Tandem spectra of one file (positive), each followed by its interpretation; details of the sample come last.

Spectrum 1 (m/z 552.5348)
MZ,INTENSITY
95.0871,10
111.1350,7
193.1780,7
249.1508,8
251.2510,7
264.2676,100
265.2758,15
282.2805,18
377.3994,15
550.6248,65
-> Level 3: Cer 18:1;O2/17:0 | C35H69NO3 | [M+H]+. Double-bond positions are not determined. Eluted at 9.8 min.
Assigned peaks: 264.2676 C18H34N+

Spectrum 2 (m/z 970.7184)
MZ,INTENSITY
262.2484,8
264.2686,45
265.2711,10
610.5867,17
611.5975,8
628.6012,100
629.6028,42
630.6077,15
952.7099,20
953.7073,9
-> Likely formula C54H99NO13 ([M+H]+, ion C54H100NO13+). Eluted at 10.0 min.
Assigned peaks: 264.2686 C18H34N+ | 611.5975 C39H79O4+ | 628.6012 C42H78NO2+ | 952.7099 C54H98NO12+

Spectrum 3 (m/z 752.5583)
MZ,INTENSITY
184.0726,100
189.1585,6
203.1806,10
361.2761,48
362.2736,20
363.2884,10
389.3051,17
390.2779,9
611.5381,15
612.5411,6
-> The ion is C43H79NO7P+. Class: Glycerophospholipids. Eluted at 10.7 min.
Assigned peaks: 184.0726 C5H15NO4P+ | 361.2761 C26H35N+• | 363.2884 C23H39O3+ | 389.3051 C25H41O3+ | 390.2779 C27H36NO+ | 611.5381 C41H71O3+

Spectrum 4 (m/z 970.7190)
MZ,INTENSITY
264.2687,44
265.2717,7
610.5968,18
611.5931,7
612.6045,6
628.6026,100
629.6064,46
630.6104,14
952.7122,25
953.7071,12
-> Likely formula C54H99NO13 ([M+H]+, ion C54H100NO13+). Class: Sphingolipids. Eluted at 10.4 min.
Assigned peaks: 264.2687 C18H34N+ | 612.6045 C42H78NO+ | 628.6026 C42H78NO2+

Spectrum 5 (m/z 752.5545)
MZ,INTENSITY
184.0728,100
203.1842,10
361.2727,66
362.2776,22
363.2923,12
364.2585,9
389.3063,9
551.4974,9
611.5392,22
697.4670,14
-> The ion is C43H79NO7P+. Class: Glycerophospholipids. Eluted at 10.6 min.
Assigned peaks: 184.0728 C5H15NO4P+ | 361.2727 C23H37O3+ | 363.2923 C26H37N+• | 611.5392 C41H71O3+

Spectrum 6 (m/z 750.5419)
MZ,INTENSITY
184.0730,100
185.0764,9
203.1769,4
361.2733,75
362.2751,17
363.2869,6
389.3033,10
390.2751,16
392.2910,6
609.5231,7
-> The ion is C43H77NO7P+. Eluted at 10.0 min.
Assigned peaks: 184.0730 C5H15NO4P+ | 361.2733 C23H37O3+ | 389.3033 C25H41O3+ | 390.2751 C20H41NO4P+ | 392.2910 C20H43NO4P+ | 609.5231 C41H69O3+

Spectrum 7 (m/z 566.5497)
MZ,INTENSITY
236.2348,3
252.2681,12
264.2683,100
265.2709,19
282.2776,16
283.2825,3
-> Level 3: Cer 18:1;O2/18:0 | C36H71NO3 | [M+H]+. Double-bond positions are not determined. Eluted at 11.3 min.
Assigned peaks: 252.2681 C17H34N+ | 264.2683 C18H34N+ | 282.2776 C18H36NO+

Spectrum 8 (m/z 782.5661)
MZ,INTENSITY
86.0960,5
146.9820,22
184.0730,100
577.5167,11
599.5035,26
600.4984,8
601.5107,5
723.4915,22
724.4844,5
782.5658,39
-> The ion is C42H82NNaO8P+. Eluted at 12.2 min.
Assigned peaks: 86.0960 C5H12N+ | 146.9820 C2H5NaO4P+ | 599.5035 C39H67O4+ | 723.4915 C39H73NaO8P+ | 724.4844 C38H72NNaO8P+

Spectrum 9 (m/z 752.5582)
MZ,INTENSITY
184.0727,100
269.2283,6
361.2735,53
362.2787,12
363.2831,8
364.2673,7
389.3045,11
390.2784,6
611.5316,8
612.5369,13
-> The ion is C43H79NO7P+. Class: Glycerophospholipids. Eluted at 10.7 min.
Assigned peaks: 184.0727 C5H15NO4P+ | 361.2735 C23H37O3+ | 389.3045 C25H41O3+ | 390.2784 C27H36NO+

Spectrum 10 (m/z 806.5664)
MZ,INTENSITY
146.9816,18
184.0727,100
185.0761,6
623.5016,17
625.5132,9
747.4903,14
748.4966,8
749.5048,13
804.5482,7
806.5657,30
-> Likely formula C46H80NO8P ([M+H]+, ion C46H81NO8P+). Class: Glycerophospholipids. Eluted at 10.2 min.
Assigned peaks: 184.0727 C5H15NO4P+ | 625.5132 C34H74O7P+ | 806.5657 C46H81NO8P+ precursor

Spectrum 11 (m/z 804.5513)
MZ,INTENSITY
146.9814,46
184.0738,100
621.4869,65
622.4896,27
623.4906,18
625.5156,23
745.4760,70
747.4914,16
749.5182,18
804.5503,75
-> The ion is C44H80NNaO8P+. Eluted at 13.0 min.
Assigned peaks: 146.9814 C2H5NaO4P+ | 621.4869 C41H65O4+ | 745.4760 C41H71NaO8P+ | 747.4914 C41H73NaO8P+ | 804.5503 C44H80NNaO8P+ precursor

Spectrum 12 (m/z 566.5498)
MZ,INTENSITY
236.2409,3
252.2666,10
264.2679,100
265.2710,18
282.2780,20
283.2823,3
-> Level 3: Cer 18:1;O2/18:0 | C36H71NO3 | [M+H]+. Double-bond positions are not determined. Eluted at 11.2 min.
Assigned peaks: 264.2679 C18H34N+ | 282.2780 C18H36NO+

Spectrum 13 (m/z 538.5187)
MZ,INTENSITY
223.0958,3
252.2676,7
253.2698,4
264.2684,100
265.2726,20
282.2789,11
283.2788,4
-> [M+H]+ of Cer 18:1;O2/16:0, C34H67NO3 (rule-based lipid annotation). Double-bond positions are not determined. Eluted at 12.6 min.
Assigned peaks: 252.2676 C17H34N+ | 264.2684 C18H34N+ | 282.2789 C18H36NO+

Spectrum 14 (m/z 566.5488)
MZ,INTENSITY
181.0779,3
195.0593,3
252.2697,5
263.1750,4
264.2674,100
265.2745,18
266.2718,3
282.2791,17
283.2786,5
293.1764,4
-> Lipid: Cer 18:1;O2/18:0 (C36H71NO3, [M+H]+). Double-bond positions are not determined. Eluted at 11.2 min.
Assigned peaks: 264.2674 C18H34N+ | 282.2791 C18H36NO+

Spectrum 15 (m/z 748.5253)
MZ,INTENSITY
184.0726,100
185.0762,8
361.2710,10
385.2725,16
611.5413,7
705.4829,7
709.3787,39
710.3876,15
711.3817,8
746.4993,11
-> Ion formula probably C43H75NO7P+. Eluted at 11.6 min.
Assigned peaks: 184.0726 C5H15NO4P+ | 385.2725 C25H37O3+ | 705.4829 C41H70O7P+

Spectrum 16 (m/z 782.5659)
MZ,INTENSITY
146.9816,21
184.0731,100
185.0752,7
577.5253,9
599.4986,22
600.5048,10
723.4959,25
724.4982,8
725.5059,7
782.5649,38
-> The ion is C42H82NNaO8P+. Class: Glycerophospholipids. Eluted at 12.2 min.
Assigned peaks: 146.9816 C2H5NaO4P+ | 599.4986 C37H68NaO4+ | 725.5059 C39H75NaO8P+ | 782.5649 C42H82NNaO8P+ precursor

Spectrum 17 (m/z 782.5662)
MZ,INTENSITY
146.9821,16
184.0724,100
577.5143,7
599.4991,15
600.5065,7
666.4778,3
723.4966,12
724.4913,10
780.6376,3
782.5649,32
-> The ion is C42H82NNaO8P+. Class: Glycerophospholipids. Eluted at 11.7 min.
Assigned peaks: 146.9821 C2H5NaO4P+ | 577.5143 C35H70NaO4+ | 599.4991 C37H68NaO4+ | 600.5065 C33H72NNaO4P+ | 782.5649 C42H82NNaO8P+ precursor

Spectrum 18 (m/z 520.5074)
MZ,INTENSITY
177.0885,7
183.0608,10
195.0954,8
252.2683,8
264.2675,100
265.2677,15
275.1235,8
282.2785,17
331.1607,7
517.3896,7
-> Head-group and chain ions give ceramide: Cer 18:1;O2/16:0, C34H67NO3, [M+H-H2O]+. Eluted at 12.7 min.
Assigned peaks: 252.2683 C17H34N+ | 264.2675 C18H34N+ | 282.2785 C18H36NO+

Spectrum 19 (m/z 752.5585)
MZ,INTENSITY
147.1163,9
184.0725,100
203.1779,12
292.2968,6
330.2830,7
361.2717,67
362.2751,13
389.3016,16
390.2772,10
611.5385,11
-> The ion is C43H79NO7P+. Class: Glycerophospholipids. Eluted at 10.6 min.
Assigned peaks: 147.1163 C11H15+ | 184.0725 C5H15NO4P+ | 361.2717 C23H37O3+ | 611.5385 C41H71O3+

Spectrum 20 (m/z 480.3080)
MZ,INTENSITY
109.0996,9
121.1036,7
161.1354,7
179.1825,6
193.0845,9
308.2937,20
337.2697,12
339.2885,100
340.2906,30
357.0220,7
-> Fragments are those of a lysophosphatidylethanolamine. Mass fits LPE 18:1, C23H46NO7P, as [M+H]+. Eluted at 13.3 min.
Assigned peaks: 308.2937 C20H38NO+ | 339.2885 C21H39O3+

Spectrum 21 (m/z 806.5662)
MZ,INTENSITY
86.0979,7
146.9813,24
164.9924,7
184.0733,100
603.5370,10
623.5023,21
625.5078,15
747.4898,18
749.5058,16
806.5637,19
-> Likely formula C46H80NO8P ([M+H]+, ion C46H81NO8P+). Class: Glycerophospholipids. Eluted at 11.2 min.
Assigned peaks: 184.0733 C5H15NO4P+ | 603.5370 C42H69NO+• | 623.5023 C41H67O4+ | 806.5637 C46H81NO8P+ precursor

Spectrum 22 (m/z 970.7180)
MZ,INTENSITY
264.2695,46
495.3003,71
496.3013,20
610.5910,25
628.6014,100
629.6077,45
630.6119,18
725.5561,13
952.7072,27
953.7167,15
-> Likely formula C54H99NO13 ([M+H]+, ion C54H100NO13+). Class: Sphingolipids. Eluted at 9.8 min.
Assigned peaks: 610.5910 C42H76NO+ | 628.6014 C42H78NO2+ | 725.5561 C42H77O9+ | 952.7072 C54H98NO12+ | 953.7167 C54H99NO12+•

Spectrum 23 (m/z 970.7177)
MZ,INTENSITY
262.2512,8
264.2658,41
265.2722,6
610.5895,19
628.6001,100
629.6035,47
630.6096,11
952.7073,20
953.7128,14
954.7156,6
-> Likely formula C54H99NO13 ([M+H]+, ion C54H100NO13+). Class: Sphingolipids. Eluted at 9.9 min.
Assigned peaks: 610.5895 C42H76NO+ | 628.6001 C42H78NO2+ | 952.7073 C54H98NO12+ | 953.7128 C54H99NO12+•

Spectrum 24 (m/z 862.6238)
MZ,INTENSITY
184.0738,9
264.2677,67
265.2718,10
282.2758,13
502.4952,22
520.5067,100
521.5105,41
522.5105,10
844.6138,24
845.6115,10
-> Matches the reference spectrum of Hex2Cer 18:1;O2/16:0: C46H87NO13, ion [M+H]+. (dihexosylceramide). Eluted at 10.6 min.
Assigned peaks: 264.2677 C18H34N+ | 502.4952 C34H64NO+ | 520.5067 C34H66NO2+ | 844.6138 C46H86NO12+

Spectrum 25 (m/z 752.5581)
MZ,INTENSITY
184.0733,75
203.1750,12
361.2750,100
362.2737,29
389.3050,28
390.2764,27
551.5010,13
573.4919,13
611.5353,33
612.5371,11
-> The ion is C43H79NO7P+. Class: Glycerophospholipids. Eluted at 10.8 min.
Assigned peaks: 184.0733 C5H15NO4P+ | 361.2750 C26H35N+• | 389.3050 C25H41O3+ | 390.2764 C20H41NO4P+ | 551.5010 C35H67O4+

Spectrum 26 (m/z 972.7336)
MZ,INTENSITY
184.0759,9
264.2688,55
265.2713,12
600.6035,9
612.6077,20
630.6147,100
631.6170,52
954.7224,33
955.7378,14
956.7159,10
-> Likely formula C54H101NO13 ([M+H]+, ion C54H102NO13+). Class: Sphingolipids. Eluted at 13.3 min.
Assigned peaks: 184.0759 C12H10NO+ | 264.2688 C18H34N+ | 612.6077 C42H78NO+ | 630.6147 C42H80NO2+ | 954.7224 C54H100NO12+

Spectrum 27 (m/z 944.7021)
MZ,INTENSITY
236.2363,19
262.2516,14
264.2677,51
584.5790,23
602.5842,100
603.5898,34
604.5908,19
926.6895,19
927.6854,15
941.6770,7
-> Likely formula C52H97NO13 ([M+H]+, ion C52H98NO13+). Class: Sphingolipids. Eluted at 10.3 min.
Assigned peaks: 236.2363 C16H30N+ | 262.2516 C18H32N+ | 264.2677 C18H34N+ | 602.5842 C40H76NO2+ | 926.6895 C52H96NO12+

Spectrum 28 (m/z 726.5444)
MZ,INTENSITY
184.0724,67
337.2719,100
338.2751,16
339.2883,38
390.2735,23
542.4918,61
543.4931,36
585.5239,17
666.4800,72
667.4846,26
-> The ion is C41H77NO7P+. Eluted at 13.3 min.
Assigned peaks: 184.0724 C5H15NO4P+ | 337.2719 C21H37O3+ | 339.2883 C21H39O3+ | 542.4918 C36H64NO2+ | 543.4931 C40H63+ | 585.5239 C39H69O3+

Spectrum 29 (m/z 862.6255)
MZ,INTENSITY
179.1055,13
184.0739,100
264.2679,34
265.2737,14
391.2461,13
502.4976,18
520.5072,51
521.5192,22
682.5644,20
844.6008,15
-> Lipid: PC 42:6 (C50H88NO8P, [M+H]+). Only the total of carbons and double bonds is known. Eluted at 10.5 min.
Assigned peaks: 179.1055 C11H15O2+ | 184.0739 C5H15NO4P+ | 264.2679 C18H34N+ | 391.2461 C23H35O5+ | 502.4976 C34H64NO+ | 520.5072 C34H66NO2+

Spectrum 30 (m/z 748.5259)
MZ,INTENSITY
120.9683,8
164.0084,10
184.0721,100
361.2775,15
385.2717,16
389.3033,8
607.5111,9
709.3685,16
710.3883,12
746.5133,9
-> Ion formula probably C43H75NO7P+. Class: Glycerophospholipids. Eluted at 11.6 min.
Assigned peaks: 120.9683 C2H2O4P+ | 184.0721 C5H15NO4P+ | 389.3033 C25H41O3+

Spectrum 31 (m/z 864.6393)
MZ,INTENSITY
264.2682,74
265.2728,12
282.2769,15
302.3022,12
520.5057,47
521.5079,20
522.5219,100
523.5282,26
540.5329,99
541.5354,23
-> Likely formula C46H89NO13 ([M+H]+, ion C46H90NO13+). Class: Sphingolipids. Eluted at 11.1 min.
Assigned peaks: 264.2682 C18H34N+ | 520.5057 C34H66NO2+ | 522.5219 C34H68NO2+ | 540.5329 C34H70NO3+

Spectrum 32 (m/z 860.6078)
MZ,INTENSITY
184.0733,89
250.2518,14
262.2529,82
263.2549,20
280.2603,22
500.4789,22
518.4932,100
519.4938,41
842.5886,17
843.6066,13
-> C46H85NO13, [M+H]+: Hex2Cer 18:2;O2/16:0 or an isomer (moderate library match). Double-bond positions are not determined. (dihexosylceramide). Eluted at 9.8 min.
Assigned peaks: 184.0733 C9H12O4+• | 250.2518 C17H32N+ | 262.2529 C18H32N+ | 518.4932 C34H64NO2+

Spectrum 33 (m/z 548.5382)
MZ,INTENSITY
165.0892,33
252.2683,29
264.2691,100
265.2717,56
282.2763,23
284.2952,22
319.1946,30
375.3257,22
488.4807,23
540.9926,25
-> Fragments are those of a ceramide. Mass fits Cer 18:1;O2/18:0, C36H71NO3, as [M+H-H2O]+. Double-bond positions are not determined. Eluted at 11.3 min.
Assigned peaks: 252.2683 C17H34N+ | 284.2952 C18H38NO+ | 488.4807 C33H62NO+

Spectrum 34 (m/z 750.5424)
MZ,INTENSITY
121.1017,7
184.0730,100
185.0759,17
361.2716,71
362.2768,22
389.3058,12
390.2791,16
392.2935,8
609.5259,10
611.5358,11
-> The ion is C43H77NO7P+. Class: Glycerophospholipids. Eluted at 10.5 min.
Assigned peaks: 121.1017 C9H13+ | 184.0730 C5H15NO4P+ | 361.2716 C23H37O3+ | 390.2791 C27H36NO+ | 392.2935 C27H38NO+

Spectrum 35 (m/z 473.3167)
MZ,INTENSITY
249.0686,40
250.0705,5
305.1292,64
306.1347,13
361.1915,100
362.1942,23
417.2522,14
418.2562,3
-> Likely formula C29H45O3P ([M+H]+, ion C29H46O3P+). Eluted at 9.8 min.
Candidates for C29H45O3P [M+H]+, with the chance of each: CC(C)(C)c1ccc(OP(C)(=O)Oc2ccc(C(C)(C)C)cc2C(C)(C)C)c(C(C)(C)C)c1 (0.25) | bis(2,4-ditert-butylphenyl) methyl phosphite, COP(Oc1ccc(C(C)(C)C)cc1C(C)(C)C)Oc1ccc(C(C)(C)C)cc1C(C)(C)C (0.14) | Cc1cc(C(C)(C)C)c(OP(O)Oc2ccc(C(C)(C)C)cc2C(C)(C)C)c(C(C)(C)C)c1 (0.11) | something else (0.50)
Assigned peaks: 305.1292 C17H22O3P+ | 361.1915 C21H30O3P+

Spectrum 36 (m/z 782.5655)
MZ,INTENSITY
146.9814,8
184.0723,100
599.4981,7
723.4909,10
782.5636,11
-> The ion is C42H82NNaO8P+. Class: Glycerophospholipids. Eluted at 11.0 min.
Assigned peaks: 146.9814 C2H5NaO4P+ | 599.4981 C37H68NaO4+ | 723.4909 C39H73NaO8P+ | 782.5636 C42H82NNaO8P+ precursor

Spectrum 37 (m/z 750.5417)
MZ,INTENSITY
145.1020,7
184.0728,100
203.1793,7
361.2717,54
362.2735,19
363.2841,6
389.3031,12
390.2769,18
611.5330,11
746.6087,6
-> The ion is C43H77NO7P+. Class: Glycerophospholipids. Eluted at 10.5 min.
Assigned peaks: 184.0728 C5H15NO4P+ | 203.1793 C15H23+ | 361.2717 C23H37O3+ | 389.3031 C25H41O3+

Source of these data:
Sample origin: Homo sapiens
Acquired on: maXis
Study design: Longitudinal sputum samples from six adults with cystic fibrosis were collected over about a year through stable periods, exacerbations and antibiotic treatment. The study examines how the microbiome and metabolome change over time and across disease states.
Sample: clinical group: cystic fibrosis; method: Bruker maXis Impact II, C18 reversed-phase LC-MS/MS; extract: ethyl acetate and methanol; material: sputum
Title: Longitudinal CF Sputum Samples
Repository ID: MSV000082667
